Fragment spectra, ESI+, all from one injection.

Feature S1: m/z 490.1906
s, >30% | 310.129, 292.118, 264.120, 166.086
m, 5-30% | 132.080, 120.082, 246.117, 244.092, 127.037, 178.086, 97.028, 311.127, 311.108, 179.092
C21H32NO12+; most likely C21H31NO12 as [M+H]+. No structure assigned. Likely class: Carboxylic acids and derivatives. Estimated probability 0.96. Retention 1.0 min.
Peaks: 311.127 C19H19O4+; 310.129 C15H20NO6+; 292.118 C15H18NO5+; 179.092 C7H15O5+; 178.086 C10H12NO2+; 166.086 C9H12NO2+; 132.080 C9H10N+; 120.082 C8H10N+; 97.028 C5H5O2+
Possible structures for C21H31NO12 [M+H]+ (probability): O=C(O)C(Cc1ccccc1)NCC1(O)OCC(O)C(OC2OC(CO)C(O)C(O)C2O)C1O 0.24; O=C(O)C(Cc1ccccc1)NCC1(O)OC(CO)C(OC2OC(CO)C(O)C(O)C2O)C1O (in silico) 0.06; not listed 0.70

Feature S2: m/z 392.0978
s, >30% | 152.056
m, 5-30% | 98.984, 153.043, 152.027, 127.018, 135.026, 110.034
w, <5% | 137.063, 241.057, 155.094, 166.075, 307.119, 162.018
C12H19N5O8P+; most likely C12H18N5O8P as [M+H]+. No structure assigned. Estimated probability 0.91. Retention 1.8 min.
Peaks: 153.043 C3H10N2O3P+; 110.034 C4H4N3O+
Possible structures for C12H18N5O8P [M+H]+ (probability): CCOP(=O)(O)OCC1OC(n2cnc3c(=O)[nH]c(N)nc32)C(O)C1O (in silico) 0.05; CCOP(=O)(O)OC1C(CO)OC(n2cnc3c(=O)[nH]c(N)nc32)C1O 0.04; CCC1(n2cnc3c(=O)[nH]c(N)nc32)OC(CO)C(OP(=O)(O)O)C1O 0.03; not listed 0.88

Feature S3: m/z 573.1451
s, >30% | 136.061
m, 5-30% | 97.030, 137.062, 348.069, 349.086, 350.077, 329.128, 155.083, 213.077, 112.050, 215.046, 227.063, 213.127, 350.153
C19H25N8O11P, [M+H]+: Nc1ccn(C2OC(CO)C(OP(=O)(O)OCC3OC(n4cnc5c(N)ncnc54)C(O)C3O)C2O)c(=O)n1 or an isomer (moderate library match). Retention 2.0 min.
Peaks: 112.050 C4H6N3O+; 97.030 C5H5O2+

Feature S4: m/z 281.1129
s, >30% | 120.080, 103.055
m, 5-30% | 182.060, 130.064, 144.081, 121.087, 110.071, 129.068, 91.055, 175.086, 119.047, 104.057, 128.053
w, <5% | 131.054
C13H16N2O5, [M+H]+: Asp-Phe or an isomer (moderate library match). NC(CC(=O)O)C(O)=NC(Cc1ccccc1)C(=O)O. Retention 2.3 min.
Peaks: 182.060 C12H8NO+; 144.081 C10H10N+; 130.064 C9H8N+; 129.068 C5H9N2O2+; 120.080 C8H10N+; 103.055 C8H7+; 91.055 C7H7+

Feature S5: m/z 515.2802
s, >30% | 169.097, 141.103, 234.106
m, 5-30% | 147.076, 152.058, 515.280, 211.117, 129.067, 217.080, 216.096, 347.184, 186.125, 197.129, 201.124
C22H39N6O8+; most likely C22H38N6O8 as [M+H]+. No structure assigned. Likely class: Polypeptides. Estimated probability 0.93. Retention 2.5 min.
Peaks: 515.280 C22H39N6O8+ precursor; 201.124 C9H17N2O3+; 197.129 C10H17N2O2+; 169.097 C8H13N2O2+; 152.058 C5H6N5O+; 147.076 C5H11N2O3+; 141.103 C7H13N2O+; 129.067 C5H9N2O2+

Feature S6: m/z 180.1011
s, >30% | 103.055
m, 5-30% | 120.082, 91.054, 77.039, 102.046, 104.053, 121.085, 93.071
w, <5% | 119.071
C10H14NO2+; most likely C10H13NO2 as [M+H]+. No structure assigned. Estimated probability 0.98. Retention 2.6 min.
Peaks: 120.082 C8H10N+; 103.055 C8H7+; 93.071 C7H9+; 91.054 C7H7+; 77.039 C6H5+
Possible structures for C10H13NO2 [M+H]+ (probability): Methyl l-phenylalaninate, COC(=O)C(N)Cc1ccccc1 0.22; N-(2-hydroxy-2-phenylethyl)acetamide, CC(=O)NCC(O)c1ccccc1 0.03; not listed 0.75

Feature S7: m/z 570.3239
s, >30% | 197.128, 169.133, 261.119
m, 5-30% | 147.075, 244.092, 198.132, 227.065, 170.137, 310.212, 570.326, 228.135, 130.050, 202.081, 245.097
C25H44N7O8+; most likely C25H43N7O8 as [M+H]+. No structure assigned. Estimated probability 0.96. Retention 2.7 min.
Peaks: 570.326 C25H44N7O8+ precursor; 261.119 C9H17N4O5+; 228.135 C10H18N3O3+; 202.081 C7H12N3O4+; 197.128 C10H17N2O2+; 169.133 C9H17N2O+; 130.050 C5H8NO3+

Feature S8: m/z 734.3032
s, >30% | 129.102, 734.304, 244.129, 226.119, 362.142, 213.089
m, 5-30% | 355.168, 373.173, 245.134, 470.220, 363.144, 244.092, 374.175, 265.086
C29H48N7O13S+; most likely C29H47N7O13S as [M+H]+. No structure assigned. Estimated probability 0.90. Retention 2.8 min.
Peaks: 734.304 C29H48N7O13S+ precursor; 129.102 C6H13N2O+

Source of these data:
Sample origin: Mus musculus
MS platform: maXis
Preparation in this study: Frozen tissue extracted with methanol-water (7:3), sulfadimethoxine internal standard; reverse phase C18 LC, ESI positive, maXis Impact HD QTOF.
Material: stomach
Extract: methanol-water (7:3)
Health: healthy
Method: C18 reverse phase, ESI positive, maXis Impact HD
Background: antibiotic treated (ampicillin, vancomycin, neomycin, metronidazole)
Treatment: vehicle gavage
Study: Antibiotic Mice All Tissue
